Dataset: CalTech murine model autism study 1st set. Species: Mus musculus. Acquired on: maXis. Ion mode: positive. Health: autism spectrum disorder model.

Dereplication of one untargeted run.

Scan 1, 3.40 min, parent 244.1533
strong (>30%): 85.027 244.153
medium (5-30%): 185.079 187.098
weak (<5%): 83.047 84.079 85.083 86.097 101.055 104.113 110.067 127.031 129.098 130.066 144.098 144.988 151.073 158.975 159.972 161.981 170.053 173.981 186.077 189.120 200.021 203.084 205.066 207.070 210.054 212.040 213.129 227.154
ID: Fragment formulas: 185.079 C9H13O4+, 130.066 C9H8N+, 86.097 C5H12N+, 85.027 C4H5O2+, 84.079 C5H10N+. Composition C12H22NO4+; not identified further. Class: Fatty Acyls.

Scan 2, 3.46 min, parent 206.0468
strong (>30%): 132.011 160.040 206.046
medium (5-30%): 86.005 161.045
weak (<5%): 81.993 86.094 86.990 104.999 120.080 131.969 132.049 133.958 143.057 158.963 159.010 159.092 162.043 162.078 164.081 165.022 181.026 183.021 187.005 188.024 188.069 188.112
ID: Fragments: 159.010 C6H7O3S+, 132.011 C4H6NO2S+, 86.990 C3H3OS+, 86.005 C3H4NS+. Likely formula C7H11NO4S ([M+H]+, ion C7H12NO4S+). Class: Carboxylic acids and derivatives.
Ranked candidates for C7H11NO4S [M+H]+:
2-ethoxycarbonyl-1,3-thiazolidine-4-carboxylic acid, CCOC(=O)C1NC(C(=O)O)CS1 18%
CC(C(=O)O)C1NC(C(=O)O)CS1 (in silico) 9%
not listed 73%

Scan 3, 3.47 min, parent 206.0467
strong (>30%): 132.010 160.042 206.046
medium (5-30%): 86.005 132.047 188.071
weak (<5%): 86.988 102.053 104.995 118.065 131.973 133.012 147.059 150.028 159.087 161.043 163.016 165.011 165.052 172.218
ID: Fragments: 160.042 C6H10NO2S+, 132.010 C4H6NO2S+, 86.005 C3H4NS+. Likely formula C7H11NO4S ([M+H]+, ion C7H12NO4S+). Class: Carboxylic acids and derivatives.
Ranked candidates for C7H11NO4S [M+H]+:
2-ethoxycarbonyl-1,3-thiazolidine-4-carboxylic acid, CCOC(=O)C1NC(C(=O)O)CS1 18%
CC(C(=O)O)C1NC(C(=O)O)CS1 (in silico) 9%
not listed 73%

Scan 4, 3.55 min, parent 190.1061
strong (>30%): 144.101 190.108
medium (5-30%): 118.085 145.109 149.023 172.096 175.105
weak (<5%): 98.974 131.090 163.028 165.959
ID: Fragment formulas: 172.096 C8H14NO3+, 144.101 C7H14NO2+, 118.085 C5H12NO2+. Composition C8H16NO4+; not identified further. Class: Carboxylic acids and derivatives.

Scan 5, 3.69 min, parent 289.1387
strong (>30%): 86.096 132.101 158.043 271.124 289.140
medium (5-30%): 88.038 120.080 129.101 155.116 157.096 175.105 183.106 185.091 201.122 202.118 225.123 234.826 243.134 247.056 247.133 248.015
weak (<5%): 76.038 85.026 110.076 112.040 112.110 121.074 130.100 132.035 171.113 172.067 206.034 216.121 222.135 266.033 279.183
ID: Assigned ions: 132.101 C6H14NO2+, 86.096 C5H12N+. Likely formula C12H20N2O6 ([M+H]+, ion C12H21N2O6+). Class: Carboxylic acids and derivatives.

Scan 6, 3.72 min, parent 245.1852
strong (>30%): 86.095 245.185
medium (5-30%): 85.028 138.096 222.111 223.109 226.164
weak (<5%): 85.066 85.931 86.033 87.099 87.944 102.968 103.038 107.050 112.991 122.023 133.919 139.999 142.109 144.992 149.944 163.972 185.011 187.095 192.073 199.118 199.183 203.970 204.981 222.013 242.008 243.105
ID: Likely formula C12H24N2O3 ([M+H]+, ion C12H25N2O3+). Class: Carboxylic acids and derivatives.
Ranked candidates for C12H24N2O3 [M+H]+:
Leucylleucine, CC(C)CC(N)C(=O)NC(CC(C)C)C(=O)O 10%
H-Leu-Ile-OH, CCC(C)C(NC(=O)C(N)CC(C)C)C(=O)O 9%
H-Ile-Leu-OH, CCC(C)C(N)C(=O)NC(CC(C)C)C(=O)O 3%
not listed 78%

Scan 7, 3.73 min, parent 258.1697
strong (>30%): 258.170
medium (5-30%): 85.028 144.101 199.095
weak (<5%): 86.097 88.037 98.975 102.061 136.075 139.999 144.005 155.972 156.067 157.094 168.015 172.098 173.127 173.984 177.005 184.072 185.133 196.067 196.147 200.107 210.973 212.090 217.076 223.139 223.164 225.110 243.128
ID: Main product ions: 199.095 C10H15O4+, 144.101 C7H14NO2+, 86.097 C5H12N+, 85.028 C4H5O2+. CAR 6:1, C13H23NO4, [M+H]+; acylcarnitine by its class-specific fragments. The chain is known only by its carbons and double bonds.

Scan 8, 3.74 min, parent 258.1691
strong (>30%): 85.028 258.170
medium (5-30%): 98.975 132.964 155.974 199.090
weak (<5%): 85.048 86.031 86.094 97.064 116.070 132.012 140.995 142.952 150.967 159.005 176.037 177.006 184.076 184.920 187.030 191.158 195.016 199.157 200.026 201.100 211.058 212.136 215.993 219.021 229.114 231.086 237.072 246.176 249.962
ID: Fragments: 116.070 C5H10NO2+, 97.064 C6H9O+, 85.028 C4H5O2+. Composition C13H24NO4+; not identified further.
